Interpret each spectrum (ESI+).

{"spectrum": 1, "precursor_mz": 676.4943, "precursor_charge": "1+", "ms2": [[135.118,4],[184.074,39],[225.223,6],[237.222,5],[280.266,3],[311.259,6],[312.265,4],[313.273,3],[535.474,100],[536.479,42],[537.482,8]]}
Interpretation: Ion formula C36H71NO8P+; adduct and structure open. Class: Glycerophospholipids. (p = 1.00). RT 499 s.
Peak formulas, by exact mass: 535.474 C34H63O4+; 311.259 C19H35O3+; 237.222 C16H29O+; 184.074 C5H15NO4P+

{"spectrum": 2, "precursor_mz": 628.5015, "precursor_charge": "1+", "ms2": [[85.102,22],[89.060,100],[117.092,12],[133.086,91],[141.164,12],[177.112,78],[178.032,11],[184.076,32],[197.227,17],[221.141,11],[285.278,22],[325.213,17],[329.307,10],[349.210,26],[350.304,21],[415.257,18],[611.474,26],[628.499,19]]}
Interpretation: Precursor ion composition C32H70NO10+; no structure assigned. RT 481 s.
Peak formulas, by exact mass: 628.499 precursor; 611.474 C32H67O10+ loss of NH3; 329.307 C20H41O3+; 285.278 C18H37O2+; 221.141 C13H19NO2+•; 197.227 C14H29+; 184.076 C12H10NO+; 177.112 C8H17O4+; 141.164 C10H21+; 133.086 C6H13O3+; 117.092 C6H13O2+; 89.060 C4H9O2+; 85.102 C6H13+

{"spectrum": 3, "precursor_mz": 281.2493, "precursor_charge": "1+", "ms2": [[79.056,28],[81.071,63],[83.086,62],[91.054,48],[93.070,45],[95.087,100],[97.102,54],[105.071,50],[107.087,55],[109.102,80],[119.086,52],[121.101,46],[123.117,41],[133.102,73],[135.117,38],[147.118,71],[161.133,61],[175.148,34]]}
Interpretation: Ion formula C18H33O2+; adduct and structure open. Class: Fatty Acyls. (p = 1.00). RT 483 s.
Peak formulas, by exact mass: 147.118 C11H15+; 135.117 C10H15+; 133.102 C10H13+; 123.117 C9H15+; 121.101 C9H13+; 119.086 C9H11+; 109.102 C8H13+; 107.087 C8H11+; 105.071 C8H9+; 97.102 C7H13+; 95.087 C7H11+; 93.070 C7H9+; 91.054 C7H7+; 83.086 C6H11+; 81.071 C6H9+

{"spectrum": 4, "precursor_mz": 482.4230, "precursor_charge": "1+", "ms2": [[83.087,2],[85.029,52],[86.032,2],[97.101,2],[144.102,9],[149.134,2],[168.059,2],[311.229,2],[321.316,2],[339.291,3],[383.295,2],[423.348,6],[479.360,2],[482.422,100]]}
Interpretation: CAR 22:1, C29H55NO4, [M+H]+; acylcarnitine by its class-specific fragments. RT 485 s.
Peak formulas, by exact mass: 482.422 precursor; 423.348 C26H47O4+ loss of C3H9N; 339.291 C21H39O3+; 321.316 C22H41O+; 144.102 C7H14NO2+; 97.101 C7H13+; 85.029 C4H5O2+

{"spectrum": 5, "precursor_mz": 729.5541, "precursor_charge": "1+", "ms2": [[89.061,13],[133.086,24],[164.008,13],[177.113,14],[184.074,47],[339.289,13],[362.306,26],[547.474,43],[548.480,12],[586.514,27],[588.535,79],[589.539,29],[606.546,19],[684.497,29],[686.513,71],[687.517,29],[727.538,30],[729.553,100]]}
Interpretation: Ion formula C38H79N2NaO7P+; adduct and structure open. This ion alone may not settle the call. (p = 0.92). RT 497 s.
Peak formulas, by exact mass: 729.553 precursor; 686.513 C36H74NNaO7P+ loss of C2H5N; 684.497 C36H72NNaO7P+ loss of C2H7N; 606.546 C36H73NNaO4+; 588.535 C36H71NNaO3+; 164.008 C2H8NNaO4P+

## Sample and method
Source: Homo sapiens
Instrument: maXis
Sample: material: saliva; extract: methanol; time: time point 1; treatment: before tooth brushing
Study: SEED - Saliva Metabolomics
